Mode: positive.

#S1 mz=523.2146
m/z: 175.0725 | height: 7 | label: C9H12NaO2+ / m/z: 245.0632 | height: 4 / m/z: 257.1507 | height: 17 / m/z: 259.1663 | height: 7 / m/z: 287.0372 | height: 9 | label: C9H12NaO9+ / m/z: 289.0525 | height: 49 / m/z: 369.1507 | height: 11 / m/z: 413.1412 | height: 100 | label: C17H26NaO10+ / m/z: 425.1407 | height: 5 / m/z: 437.2149 | height: 3 / m/z: 479.2245 | height: 23 | label: C23H36NaO9+ (CO2 lost) / m/z: 505.2039 | height: 9 | label: C24H34NaO10+ (H2O lost) / m/z: 505.3547 | height: 3 / m/z: 523.2144 | height: 85 | label: C24H36NaO11+ (precursor)
Call: Ion C24H36NaO11+, likely [M+Na]+ of C24H36O11; structure open. Observed at 326 s.

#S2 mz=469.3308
m/z: 83.0496 | height: 48 / m/z: 147.1167 | height: 46 | label: C11H15+ / m/z: 161.1322 | height: 29 | label: C12H17+ / m/z: 187.1479 | height: 53 | label: C14H19+ / m/z: 199.1479 | height: 35 | label: C15H19+ / m/z: 201.1635 | height: 100 | label: C15H21+ / m/z: 203.1428 | height: 27 | label: C14H19O+ / m/z: 205.1584 | height: 80 | label: C14H21O+ / m/z: 219.1741 | height: 27 | label: C15H23O+ / m/z: 405.3142 | height: 43 / m/z: 411.2885 | height: 42 / m/z: 423.3250 | height: 38 / m/z: 451.3203 | height: 35 | label: C30H43O3+ (H2O lost) / m/z: 469.3308 | height: 79 | label: C30H45O4+ (precursor)
Call: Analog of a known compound (C=C(C)C1CCC2(C(=O)O)CCC3(C)C(CCC4C5(C)CCC(=O)C(C)(C)C5C(O)CC43C)C12); mass difference -2.0157, -H2. So [M+H]+ of C30H44O4. Treat the relationship as a lead only. Observed at 326 s.

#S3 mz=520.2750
m/z: 95.0859 | height: 22 | label: C7H11+ / m/z: 105.0184 | height: 34 | label: C3H5O4+ / m/z: 127.0391 | height: 38 | label: C6H7O3+ / m/z: 139.1117 | height: 100 | label: C9H15O+ / m/z: 145.0493 | height: 23 | label: C6H9O4+ / m/z: 145.1013 | height: 18 | label: C11H13+ / m/z: 159.1167 | height: 19 | label: C12H15+ / m/z: 161.1323 | height: 26 | label: C12H17+ / m/z: 201.1634 | height: 50 | label: C15H21+ / m/z: 219.1741 | height: 82 | label: C15H23O+ / m/z: 231.0496 | height: 19 | label: C9H11O7+ / m/z: 456.3168 | height: 23 / m/z: 474.3292 | height: 19 / m/z: 476.1947 | height: 19
Call: Ion C24H42NO11+, likely [M+NH4]+ of C24H38O11; structure open. Observed at 327 s.

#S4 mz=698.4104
m/z: 175.1479 | height: 16 | label: C13H19+ / m/z: 187.1478 | height: 23 | label: C14H19+ / m/z: 201.1634 | height: 23 | label: C15H21+ / m/z: 249.1479 | height: 23 / m/z: 259.1689 | height: 25 | label: C17H23O2+ / m/z: 391.2993 | height: 42 / m/z: 393.3148 | height: 14 | label: C28H41O+ / m/z: 409.3110 | height: 32 | label: C28H41O2+ / m/z: 419.2937 | height: 35 / m/z: 437.3043 | height: 88 / m/z: 455.3149 | height: 100 | label: C29H43O4+ / m/z: 473.3252 | height: 32 / m/z: 483.3097 | height: 27 / m/z: 501.3205 | height: 23 | label: C30H45O6+
Call: Ion C36H60NO12+, likely [M+NH4]+ of C36H56O12; structure open. Class: Prenol lipids. Observed at 327 s.
Chance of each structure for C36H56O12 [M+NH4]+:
  0.09 Suavissimoside R1, CC1CCC2(C(=O)OC3OC(CO)C(O)C(O)C3O)CCC3(C)C(=CCC4C5(C)CC(O)C(O)C(C)(C(=O)O)C5CCC43C)C2C1(C)O
  0.04 CC1(C)CCC2(C(=O)OC3OC(CO)C(O)C(O)C3O)CCC3(C)C(=CCC4C5(C)CC(O)C(O)C(C)(OC=O)C5CCC43C)C2C1O
  0.87 not listed

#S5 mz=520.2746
m/z: 85.0289 | height: 20 | label: C4H5O2+ / m/z: 95.0858 | height: 12 | label: C7H11+ / m/z: 97.0288 | height: 12 | label: C5H5O2+ / m/z: 105.0185 | height: 46 | label: C3H5O4+ / m/z: 109.0285 | height: 9 | label: C6H5O2+ / m/z: 127.0390 | height: 39 | label: C6H7O3+ / m/z: 139.1116 | height: 73 | label: C9H15O+ / m/z: 145.0494 | height: 28 | label: C6H9O4+ / m/z: 145.1011 | height: 9 | label: C11H13+ / m/z: 161.1323 | height: 11 | label: C12H17+ / m/z: 201.1634 | height: 26 | label: C15H21+ / m/z: 219.1740 | height: 100 | label: C15H23O+ / m/z: 231.0498 | height: 23 | label: C9H11O7+ / m/z: 476.1972 | height: 24
Call: Ion C24H42NO11+, likely [M+NH4]+ of C24H38O11; structure open. Observed at 329 s.

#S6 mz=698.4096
m/z: 173.1318 | height: 12 / m/z: 175.1480 | height: 11 | label: C13H19+ / m/z: 187.1474 | height: 18 / m/z: 201.1637 | height: 22 | label: C15H21+ / m/z: 249.1489 | height: 17 | label: C15H21O3+ / m/z: 259.1692 | height: 26 | label: C17H23O2+ / m/z: 391.2982 | height: 43 / m/z: 409.3096 | height: 36 | label: C28H41O2+ / m/z: 419.2926 | height: 29 / m/z: 437.3049 | height: 98 / m/z: 455.3149 | height: 100 | label: C29H43O4+ / m/z: 473.3249 | height: 30 / m/z: 483.3091 | height: 25 / m/z: 501.3192 | height: 18
Call: [M+NH4]+ of Suavissimoside R1 (C36H56O12); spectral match. CC1CCC2(C(=O)OC3OC(CO)C(O)C(O)C3O)CCC3(C)C(=CCC4C5(C)CC(O)C(O)C(C)(C(=O)O)C5CCC43C)C2C1(C)O A positional isomer or stereoisomer could give the same spectrum. Observed at 329 s.

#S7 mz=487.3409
m/z: 135.1167 | height: 12 | label: C10H15+ / m/z: 147.1166 | height: 15 | label: C11H15+ / m/z: 187.1478 | height: 17 | label: C14H19+ / m/z: 201.1634 | height: 13 | label: C15H21+ / m/z: 205.1584 | height: 16 | label: C14H21O+ / m/z: 271.2052 | height: 14 / m/z: 283.2052 | height: 42 | label: C20H27O+ / m/z: 301.2159 | height: 14 | label: C20H29O2+ / m/z: 369.2783 | height: 19 | label: C25H37O2+ / m/z: 405.3145 | height: 35 / m/z: 423.3250 | height: 45 / m/z: 441.3357 | height: 100 | label: C29H45O3+ (CH2O2 lost) / m/z: 451.3201 | height: 20 | label: C30H43O3+ (2 H2O lost) / m/z: 487.3414 | height: 11 | label: C30H47O5+ (precursor)
Call: Ion C30H47O5+, likely [M+H]+ of C30H46O5; structure open. Observed at 330 s.

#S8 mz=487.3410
m/z: 135.1168 | height: 9 | label: C10H15+ / m/z: 147.1166 | height: 11 | label: C11H15+ / m/z: 187.1479 | height: 15 | label: C14H19+ / m/z: 201.1635 | height: 12 | label: C15H21+ / m/z: 205.1584 | height: 14 | label: C14H21O+ / m/z: 283.2050 | height: 29 / m/z: 301.2159 | height: 9 | label: C20H29O2+ / m/z: 369.2783 | height: 11 | label: C25H37O2+ / m/z: 405.3142 | height: 27 / m/z: 423.3246 | height: 38 / m/z: 441.3357 | height: 100 | label: C29H45O3+ (CH2O2 lost) / m/z: 451.3196 | height: 16 / m/z: 469.3325 | height: 8 | label: C30H45O4+ (H2O lost) / m/z: 487.3413 | height: 18 | label: C30H47O5+ (precursor)
Call: Ion C30H47O5+, likely [M+H]+ of C30H46O5; structure open. Observed at 331 s.

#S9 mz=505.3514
m/z: 187.1480 | height: 9 | label: C14H19+ / m/z: 203.1430 | height: 16 | label: C14H19O+ / m/z: 205.1586 | height: 21 | label: C14H21O+ / m/z: 221.1535 | height: 9 | label: C14H21O2+ / m/z: 223.1692 | height: 15 | label: C14H23O2+ / m/z: 249.1482 | height: 11 | label: C15H21O3+ / m/z: 289.0530 | height: 16 / m/z: 373.2728 | height: 8 / m/z: 405.2631 | height: 100 | label: C24H37O5+ / m/z: 423.3258 | height: 10 | label: C29H43O2+ (CH6O4 lost) / m/z: 441.3363 | height: 74 | label: C29H45O3+ (CH2O2 + H2O lost) / m/z: 443.3529 | height: 8 | label: C29H47O3+ (CH2O3 lost) / m/z: 459.3511 | height: 10 / m/z: 487.3441 | height: 16 | label: C30H47O5+ (H2O lost)
Call: Ion formula C30H49O6+; adduct and structure open. Observed at 331 s.

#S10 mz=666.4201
m/z: 135.1170 | height: 5 | label: C10H15+ / m/z: 187.1488 | height: 6 | label: C14H19+ / m/z: 201.1633 | height: 12 / m/z: 205.1584 | height: 12 | label: C14H21O+ / m/z: 217.1583 | height: 4 | label: C15H21O+ / m/z: 219.1737 | height: 5 / m/z: 283.2060 | height: 10 | label: C20H27O+ / m/z: 369.2784 | height: 8 | label: C25H37O2+ / m/z: 405.3150 | height: 13 / m/z: 407.3305 | height: 8 | label: C29H43O+ / m/z: 423.3255 | height: 21 | label: C29H43O2+ / m/z: 441.3363 | height: 100 | label: C29H45O3+ / m/z: 451.3201 | height: 11 / m/z: 469.3346 | height: 5
Call: Ion C36H60NO10+, likely [M+NH4]+ of C36H56O10; structure open. Observed at 331 s.

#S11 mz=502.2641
m/z: 69.0341 | height: 11 | label: C4H5O+ / m/z: 85.0288 | height: 82 | label: C4H5O2+ / m/z: 97.0287 | height: 24 | label: C5H5O2+ / m/z: 105.0185 | height: 66 | label: C3H5O4+ / m/z: 109.0285 | height: 31 | label: C6H5O2+ / m/z: 127.0389 | height: 100 | label: C6H7O3+ / m/z: 145.0494 | height: 53 | label: C6H9O4+ / m/z: 145.1009 | height: 16 | label: C11H13+ / m/z: 159.0286 | height: 26 | label: C6H7O5+ / m/z: 161.1324 | height: 16 | label: C12H17+ / m/z: 201.1635 | height: 80 | label: C15H21+ / m/z: 219.1741 | height: 40 | label: C15H23O+ / m/z: 231.0495 | height: 40 | label: C9H11O7+ / m/z: 237.1843 | height: 11
Call: Ion C24H40NO10+, likely [M+NH4]+ of C24H36O10; structure open. Class: Prenol lipids. Observed at 331 s.

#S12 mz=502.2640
m/z: 85.0288 | height: 77 | label: C4H5O2+ / m/z: 87.0081 | height: 12 | label: C3H3O3+ / m/z: 97.0287 | height: 18 | label: C5H5O2+ / m/z: 99.0444 | height: 14 | label: C5H7O2+ / m/z: 105.0184 | height: 62 | label: C3H5O4+ / m/z: 109.0286 | height: 30 | label: C6H5O2+ / m/z: 127.0389 | height: 100 | label: C6H7O3+ / m/z: 145.0493 | height: 54 | label: C6H9O4+ / m/z: 145.1010 | height: 18 | label: C11H13+ / m/z: 159.0286 | height: 21 | label: C6H7O5+ / m/z: 161.1319 | height: 14 | label: C12H17+ / m/z: 201.1634 | height: 84 | label: C15H21+ / m/z: 219.1740 | height: 44 | label: C15H23O+ / m/z: 231.0495 | height: 37
Call: Ion C24H40NO10+, likely [M+NH4]+ of C24H36O10; structure open. Observed at 332 s.

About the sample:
Organism or sample type: Thymus praecox
Instrument: Orbitrap Fusion
Material: leaf
Setting: botanical garden, adult live plants
Data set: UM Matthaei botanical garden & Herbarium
